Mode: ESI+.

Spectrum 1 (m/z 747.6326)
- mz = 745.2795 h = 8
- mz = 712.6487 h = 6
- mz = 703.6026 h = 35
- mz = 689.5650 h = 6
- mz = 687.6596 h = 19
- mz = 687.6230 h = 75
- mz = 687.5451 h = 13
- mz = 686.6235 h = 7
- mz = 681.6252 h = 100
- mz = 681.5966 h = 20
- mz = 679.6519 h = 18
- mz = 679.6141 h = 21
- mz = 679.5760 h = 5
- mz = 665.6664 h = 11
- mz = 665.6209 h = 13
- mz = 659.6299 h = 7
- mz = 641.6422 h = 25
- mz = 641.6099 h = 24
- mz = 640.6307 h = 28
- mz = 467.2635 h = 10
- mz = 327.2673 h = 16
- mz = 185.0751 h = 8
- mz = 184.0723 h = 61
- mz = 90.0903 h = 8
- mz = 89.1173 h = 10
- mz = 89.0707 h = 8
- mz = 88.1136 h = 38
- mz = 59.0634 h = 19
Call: SM 37:0;O2, C42H87N2O6P, [M+H]+; sphingomyelin by its class-specific fragments. It comes off at 9.3 min.
Peak assignments: 89.0707 C3H9N2O+ | 90.0903 C4H12NO+ | 184.0723 C5H15NO4P+ | 327.2673 C23H35O+ | 679.6141 C38H84N2O5P+ | 703.6026 C41H84O6P+

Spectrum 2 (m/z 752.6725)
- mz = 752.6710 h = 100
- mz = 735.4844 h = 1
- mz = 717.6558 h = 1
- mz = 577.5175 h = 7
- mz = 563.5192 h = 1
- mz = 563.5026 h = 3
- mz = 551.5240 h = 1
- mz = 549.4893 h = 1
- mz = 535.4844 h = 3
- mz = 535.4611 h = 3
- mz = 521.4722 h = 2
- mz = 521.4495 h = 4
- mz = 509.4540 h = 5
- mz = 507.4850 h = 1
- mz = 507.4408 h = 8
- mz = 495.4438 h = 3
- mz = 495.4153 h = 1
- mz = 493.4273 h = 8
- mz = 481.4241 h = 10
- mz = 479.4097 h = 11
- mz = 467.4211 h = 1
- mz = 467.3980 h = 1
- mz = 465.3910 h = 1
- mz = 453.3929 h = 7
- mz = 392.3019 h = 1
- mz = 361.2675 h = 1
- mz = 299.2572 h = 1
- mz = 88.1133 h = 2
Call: Composition C46H90NO6+; not identified further. Likely class: Glycerolipids. It comes off at 9.7 min.
Peak assignments: 299.2572 C18H35O3+ | 392.3019 C20H42NO6+ | 453.3929 C28H53O4+ | 465.3910 C29H53O4+ | 479.4097 C30H55O4+ | 481.4241 C30H57O4+ | 493.4273 C31H57O4+ | 495.4438 C31H59O4+ | 507.4408 C32H59O4+ | 509.4540 C32H61O4+ | 535.4611 C33H61NO4+• | 549.4893 C35H65O4+ | 563.5026 C36H67O4+ | 577.5175 C37H69O4+ | 752.6710 C46H90NO6+ precursor

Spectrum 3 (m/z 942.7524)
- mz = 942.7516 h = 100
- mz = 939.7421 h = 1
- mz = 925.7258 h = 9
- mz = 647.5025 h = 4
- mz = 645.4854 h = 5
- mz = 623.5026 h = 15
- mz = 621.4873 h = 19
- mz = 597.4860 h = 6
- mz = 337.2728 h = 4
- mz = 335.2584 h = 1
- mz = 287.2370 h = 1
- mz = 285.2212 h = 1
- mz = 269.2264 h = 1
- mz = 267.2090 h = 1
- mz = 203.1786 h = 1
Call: Level 3: TG 58:11 | C61H96O6 | [M+NH4]+. It comes off at 9.8 min.
Peak assignments: 203.1786 C15H23+ | 267.2090 C20H27+ | 269.2264 C20H29+ | 285.2212 C20H29O+ | 287.2370 C20H31O+ | 335.2584 C21H35O3+ | 337.2728 C21H37O3+ | 597.4860 C39H65O4+ | 621.4873 C41H65O4+ | 623.5026 C41H67O4+ | 645.4854 C43H65O4+ | 647.5025 C43H67O4+ | 925.7258 C61H97O6+ | 942.7516 C61H100NO6+ precursor

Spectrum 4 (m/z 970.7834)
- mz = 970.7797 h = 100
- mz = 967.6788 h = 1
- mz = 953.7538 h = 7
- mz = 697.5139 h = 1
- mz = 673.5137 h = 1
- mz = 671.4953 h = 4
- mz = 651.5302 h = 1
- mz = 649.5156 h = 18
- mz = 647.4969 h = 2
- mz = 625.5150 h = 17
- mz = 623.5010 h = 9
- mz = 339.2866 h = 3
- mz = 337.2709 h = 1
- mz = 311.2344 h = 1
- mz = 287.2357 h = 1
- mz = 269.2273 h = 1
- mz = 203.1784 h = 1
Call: [M+NH4]+ of TG 60:11, C63H100O6 (rule-based lipid annotation). Only the total of carbons and double bonds is known. It comes off at 10.1 min.
Peak assignments: 203.1784 C15H23+ | 269.2273 C20H29+ | 287.2357 C20H31O+ | 311.2344 C22H31O+ | 337.2709 C21H37O3+ | 339.2866 C21H39O3+ | 623.5010 C41H67O4+ | 625.5150 C41H69O4+ | 649.5156 C43H69O4+ | 651.5302 C43H71O4+ | 673.5137 C45H69O4+ | 697.5139 C47H69O4+ | 953.7538 C63H101O6+ | 970.7797 C63H104NO6+ precursor

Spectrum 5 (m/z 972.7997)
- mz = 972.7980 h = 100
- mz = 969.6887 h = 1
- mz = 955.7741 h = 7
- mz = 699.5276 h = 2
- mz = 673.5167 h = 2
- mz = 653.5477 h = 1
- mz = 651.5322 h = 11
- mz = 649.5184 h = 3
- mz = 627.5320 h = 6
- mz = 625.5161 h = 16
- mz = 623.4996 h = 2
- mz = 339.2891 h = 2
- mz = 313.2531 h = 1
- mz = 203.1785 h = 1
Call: [M+NH4]+ of TG 60:10, C63H102O6 (rule-based lipid annotation). It comes off at 10.2 min.
Peak assignments: 203.1785 C15H23+ | 313.2531 C22H33O+ | 339.2891 C21H39O3+ | 623.4996 C41H67O4+ | 625.5161 C41H69O4+ | 627.5320 C41H71O4+ | 649.5184 C43H69O4+ | 651.5322 C43H71O4+ | 653.5477 C43H73O4+ | 673.5167 C45H69O4+ | 955.7741 C63H103O6+ | 972.7980 C63H106NO6+ precursor

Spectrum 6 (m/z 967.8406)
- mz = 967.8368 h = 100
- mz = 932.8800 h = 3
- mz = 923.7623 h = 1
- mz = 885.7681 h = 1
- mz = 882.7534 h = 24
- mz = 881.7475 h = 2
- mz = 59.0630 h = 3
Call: Composition C61H111N2O6+; not identified further. This ion alone may not settle the call. It comes off at 10.6 min.
Peak assignments: 882.7534 C56H100NO6+ | 967.8368 C61H111N2O6+ precursor

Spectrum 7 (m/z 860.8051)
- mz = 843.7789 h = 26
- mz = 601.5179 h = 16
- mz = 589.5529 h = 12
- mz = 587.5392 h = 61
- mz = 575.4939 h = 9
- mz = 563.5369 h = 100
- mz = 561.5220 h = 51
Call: Likely formula C55H102O5 ([M+NH4]+, ion C55H106NO5+). Likely class: Glycerolipids. It comes off at 10.8 min.
Peak assignments: 561.5220 C37H69O3+ | 563.5369 C37H71O3+ | 587.5392 C39H71O3+ | 589.5529 C39H73O3+ | 843.7789 C55H103O5+

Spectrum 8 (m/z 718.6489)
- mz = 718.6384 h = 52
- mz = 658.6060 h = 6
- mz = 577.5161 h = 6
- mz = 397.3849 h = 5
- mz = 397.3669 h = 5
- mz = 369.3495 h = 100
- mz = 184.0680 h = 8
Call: [M+NH4]+ of CE 22:4, C49H80O2 (rule-based lipid annotation). It comes off at 10.9 min.
Peak assignments: 369.3495 C27H45+ | 397.3849 C29H49+

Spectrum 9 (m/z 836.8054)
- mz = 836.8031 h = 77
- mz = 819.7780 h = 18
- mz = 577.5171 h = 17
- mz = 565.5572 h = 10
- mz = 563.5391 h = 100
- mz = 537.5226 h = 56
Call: Ion formula probably C53H106NO5+. It comes off at 11.0 min.
Peak assignments: 537.5226 C35H69O3+ | 563.5391 C37H71O3+ | 565.5572 C37H73O3+ | 819.7780 C53H103O5+ | 836.8031 C53H106NO5+ precursor

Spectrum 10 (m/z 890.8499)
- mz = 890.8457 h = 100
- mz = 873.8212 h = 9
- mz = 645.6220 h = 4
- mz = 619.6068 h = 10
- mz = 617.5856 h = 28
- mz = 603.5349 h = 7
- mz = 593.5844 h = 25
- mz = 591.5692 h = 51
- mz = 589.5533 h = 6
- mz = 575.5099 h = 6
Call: Ion formula probably C57H112NO5+. It comes off at 11.3 min.
Peak assignments: 589.5533 C39H73O3+ | 591.5692 C39H75O3+ | 593.5844 C39H77O3+ | 617.5856 C41H77O3+ | 873.8212 C57H109O5+ | 890.8457 C57H112NO5+ precursor

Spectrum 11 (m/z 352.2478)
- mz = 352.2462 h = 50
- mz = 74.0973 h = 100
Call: Composition C20H34NO4+; not identified further. It comes off at 11.3 min.
Peak assignments: 74.0973 C4H12N+ | 352.2462 C20H34NO4+ precursor

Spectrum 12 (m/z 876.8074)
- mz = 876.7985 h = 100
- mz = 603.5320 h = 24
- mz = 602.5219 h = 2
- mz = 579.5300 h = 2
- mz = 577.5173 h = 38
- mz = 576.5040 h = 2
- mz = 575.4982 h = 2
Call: Likely formula C55H102O6 ([M+NH4]+, ion C55H106NO6+). Likely class: Glycerolipids. It comes off at 12.4 min.
Peak assignments: 577.5173 C37H69O4+ | 579.5300 C37H71O4+ | 603.5320 C39H71O4+ | 876.7985 C55H106NO6+ precursor

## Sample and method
Species: Homo sapiens
Treatment: subcutaneous leptin
Material: serum
Method: positive mode QTOF
Clinical group: fatty liver disease (NAFLD)
Time: 12 months
Study: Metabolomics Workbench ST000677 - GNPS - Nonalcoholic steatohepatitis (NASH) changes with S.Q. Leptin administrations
